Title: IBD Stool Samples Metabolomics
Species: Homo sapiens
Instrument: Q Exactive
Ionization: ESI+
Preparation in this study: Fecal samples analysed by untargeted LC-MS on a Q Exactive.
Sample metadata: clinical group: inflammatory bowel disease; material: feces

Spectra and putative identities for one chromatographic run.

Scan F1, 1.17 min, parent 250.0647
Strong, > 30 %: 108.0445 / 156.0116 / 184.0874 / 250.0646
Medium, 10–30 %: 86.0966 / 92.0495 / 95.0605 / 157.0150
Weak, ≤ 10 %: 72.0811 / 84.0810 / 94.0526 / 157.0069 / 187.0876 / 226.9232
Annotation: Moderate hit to Sulfapyridine, Nc1ccc(S(=O)(=O)Nc2ccccn2)cc1; C11H11N3O2S as [M+H]+. The formula is firmer than the structure.
Fragment ions: m/z 250.0646 precursor; m/z 184.0874 C11H10N3+; m/z 157.0069 C5H5N2O2S+; m/z 156.0116 C6H6NO2S+; m/z 108.0445 C6H6NO+; m/z 95.0605 C5H7N2+; m/z 94.0526 C5H6N2+•; m/z 92.0495 C6H6N+

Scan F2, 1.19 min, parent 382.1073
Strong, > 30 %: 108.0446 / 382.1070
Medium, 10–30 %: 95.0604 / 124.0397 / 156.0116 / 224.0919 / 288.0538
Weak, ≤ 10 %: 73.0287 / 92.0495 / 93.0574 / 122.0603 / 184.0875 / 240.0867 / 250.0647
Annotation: Ion C16H20N3O6S+, likely [M+H]+ of C16H19N3O6S; structure open. Class: Benzene and substituted derivatives.
Candidates for C16H19N3O6S [M+H]+, with the chance of each: O=S(=O)(Nc1ccccn1)c1ccc(NC2OCC(O)C(O)C2O)cc1 (in silico): 0.22; O=S(=O)(Nc1ccccn1)c1ccc(N=CC(O)C(O)C(O)CO)cc1: 0.05; other: 0.73
Fragment ions: m/z 382.1070 precursor; m/z 288.0538 C11H14NO6S+; m/z 250.0647 C11H12N3O2S+; m/z 240.0867 C11H14NO5+; m/z 224.0919 C11H14NO4+; m/z 184.0875 C11H10N3+; m/z 156.0116 C6H6NO2S+; m/z 124.0397 C6H6NO2+; m/z 122.0603 C7H8NO+; m/z 108.0446 C6H6NO+; m/z 95.0604 C5H7N2+; m/z 93.0574 C6H7N+•; m/z 92.0495 C6H6N+; m/z 73.0287 C3H5O2+

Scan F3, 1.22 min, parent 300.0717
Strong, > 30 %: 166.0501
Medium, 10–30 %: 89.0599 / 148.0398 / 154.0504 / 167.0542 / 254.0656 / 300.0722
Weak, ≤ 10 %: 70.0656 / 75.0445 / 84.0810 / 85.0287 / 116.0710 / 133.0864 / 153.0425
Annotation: Ion C12H14NO8+, likely [M+H]+ of C12H13NO8; structure open.
Fragment ions: m/z 300.0722 precursor; m/z 254.0656 C11H12NO6+; m/z 166.0501 C8H8NO3+; m/z 154.0504 C7H8NO3+; m/z 148.0398 C8H6NO2+; m/z 116.0710 C5H10NO2+; m/z 89.0599 C4H9O2+; m/z 85.0287 C4H5O2+; m/z 84.0810 C5H10N+; m/z 75.0445 C3H7O2+; m/z 70.0656 C4H8N+

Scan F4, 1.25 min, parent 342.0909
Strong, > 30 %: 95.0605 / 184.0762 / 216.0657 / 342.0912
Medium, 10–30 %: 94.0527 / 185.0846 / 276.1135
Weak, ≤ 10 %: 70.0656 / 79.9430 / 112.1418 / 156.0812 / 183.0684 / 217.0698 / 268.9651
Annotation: Formula C17H15N3O3S ([M+H]+), rings plus double bonds: 12. No structure assigned.
Fragment ions: m/z 342.0912 precursor; m/z 276.1135 C17H14N3O+; m/z 216.0657 C12H10NO3+; m/z 185.0846 C12H11NO+•; m/z 156.0812 C11H10N+; m/z 95.0605 C5H7N2+; m/z 94.0527 C5H6N2+•; m/z 70.0656 C4H8N+

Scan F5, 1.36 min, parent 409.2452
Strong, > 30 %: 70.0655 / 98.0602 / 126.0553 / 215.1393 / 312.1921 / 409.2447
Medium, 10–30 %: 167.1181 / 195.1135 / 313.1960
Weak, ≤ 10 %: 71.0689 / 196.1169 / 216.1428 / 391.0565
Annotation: Ion C20H33N4O5+, likely [M+H]+ of C20H32N4O5; structure open. Class: Polypeptides.
Candidates for C20H32N4O5 [M+H]+, with the chance of each: CC(C)C(NC(=O)C1CCCN1C(=O)C1CCCN1C(=O)C1CCCN1)C(=O)O (in silico): 0.22; other: 0.78
Fragment ions: m/z 409.2447 precursor; m/z 312.1921 C15H26N3O4+; m/z 215.1393 C10H19N2O3+; m/z 195.1135 C10H15N2O2+; m/z 167.1181 C9H15N2O+; m/z 126.0553 C6H8NO2+; m/z 98.0602 C5H8NO+; m/z 70.0655 C4H8N+

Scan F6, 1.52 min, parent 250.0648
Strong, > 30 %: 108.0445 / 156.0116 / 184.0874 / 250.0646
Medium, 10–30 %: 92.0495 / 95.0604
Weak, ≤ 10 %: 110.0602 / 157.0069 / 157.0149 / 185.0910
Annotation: [M+H]+, C11H11N3O2S, Nc1ccc(S(=O)(=O)Nc2ccccn2)cc1, Sulfapyridine [level 2].
Fragment ions: m/z 250.0646 precursor; m/z 184.0874 C11H10N3+; m/z 157.0069 C5H5N2O2S+ from *S(=O)(=O)Nc1ccccn1; m/z 156.0116 C6H6NO2S+ from *S(=O)(=O)c1ccc(N)cc1; m/z 108.0445 C6H6NO+; m/z 95.0604 C5H7N2+ from *Nc1ccccn1; m/z 92.0495 C6H6N+ from *c1ccc(N)cc1

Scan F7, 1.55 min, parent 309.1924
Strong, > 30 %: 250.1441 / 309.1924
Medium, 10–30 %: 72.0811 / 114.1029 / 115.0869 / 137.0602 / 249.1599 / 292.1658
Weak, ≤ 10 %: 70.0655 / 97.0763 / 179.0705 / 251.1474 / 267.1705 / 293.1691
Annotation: Ion C15H25N4O3+, likely [M+H]+ of C15H24N4O3; structure open.
Candidates for C15H24N4O3 [M+H]+, with the chance of each: COc1cc(CCC(=O)NCCCCNC(=N)N)ccc1O (in silico): 0.13; COc1ccc(CCC(=O)NCCCCNC(=N)N)cc1O (in silico): 0.07; other: 0.80
Fragment ions: m/z 309.1924 precursor; m/z 292.1658 C15H22N3O3+; m/z 267.1705 C14H23N2O3+; m/z 250.1441 C14H20NO3+; m/z 249.1599 C14H21N2O2+; m/z 179.0705 C10H11O3+; m/z 137.0602 C8H9O2+; m/z 115.0869 C5H11N2O+; m/z 114.1029 C5H12N3+; m/z 97.0763 C5H9N2+; m/z 72.0811 C4H10N+; m/z 70.0655 C4H8N+

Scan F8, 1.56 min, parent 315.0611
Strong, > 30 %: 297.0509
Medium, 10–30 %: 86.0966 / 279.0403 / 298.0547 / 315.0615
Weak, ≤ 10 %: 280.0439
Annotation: Ion C15H11N2O6+, likely [M+H]+ of C15H10N2O6; structure open.
Fragment ions: m/z 315.0615 precursor; m/z 297.0509 C15H9N2O5+

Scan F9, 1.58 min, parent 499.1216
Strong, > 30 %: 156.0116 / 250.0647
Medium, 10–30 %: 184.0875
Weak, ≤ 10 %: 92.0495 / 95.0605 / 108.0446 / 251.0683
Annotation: The ion is C22H23N6O4S2+.
Fragment ions: m/z 156.0116 C6H6NO2S+; m/z 108.0446 C6H6NO+; m/z 95.0605 C5H7N2+; m/z 92.0495 C6H6N+

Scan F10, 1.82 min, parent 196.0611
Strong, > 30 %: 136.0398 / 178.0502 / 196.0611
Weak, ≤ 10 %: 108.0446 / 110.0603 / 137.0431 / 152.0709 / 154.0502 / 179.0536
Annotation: The ion is C9H10NO4+.
Fragment ions: m/z 196.0611 precursor; m/z 178.0502 C9H8NO3+; m/z 154.0502 C7H8NO3+; m/z 152.0709 C8H10NO2+; m/z 136.0398 C7H6NO2+; m/z 108.0446 C6H6NO+

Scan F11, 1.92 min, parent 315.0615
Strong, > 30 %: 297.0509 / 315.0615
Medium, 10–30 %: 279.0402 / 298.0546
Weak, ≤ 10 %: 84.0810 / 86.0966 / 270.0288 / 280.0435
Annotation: Ion C15H11N2O6+, likely [M+H]+ of C15H10N2O6; structure open.
Fragment ions: m/z 315.0615 precursor; m/z 297.0509 C15H9N2O5+

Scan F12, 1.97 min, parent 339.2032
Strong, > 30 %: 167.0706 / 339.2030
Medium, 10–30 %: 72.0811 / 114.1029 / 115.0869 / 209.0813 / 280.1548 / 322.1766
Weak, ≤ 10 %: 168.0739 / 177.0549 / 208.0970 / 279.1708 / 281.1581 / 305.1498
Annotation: Ion C16H27N4O4+, likely [M+H]+ of C16H26N4O4; structure open.
Candidates for C16H26N4O4 [M+H]+, with the chance of each: COc1cc(CCC(=O)NCCCCN=C(N)N)cc(OC)c1O (in silico): 0.12; other: 0.88
Fragment ions: m/z 339.2030 precursor; m/z 322.1766 C16H24N3O4+; m/z 280.1548 C15H22NO4+; m/z 279.1708 C15H23N2O3+; m/z 209.0813 C11H13O4+; m/z 208.0970 C11H14NO3+; m/z 177.0549 C10H9O3+; m/z 167.0706 C9H11O3+; m/z 115.0869 C5H11N2O+; m/z 114.1029 C5H12N3+; m/z 72.0811 C4H10N+
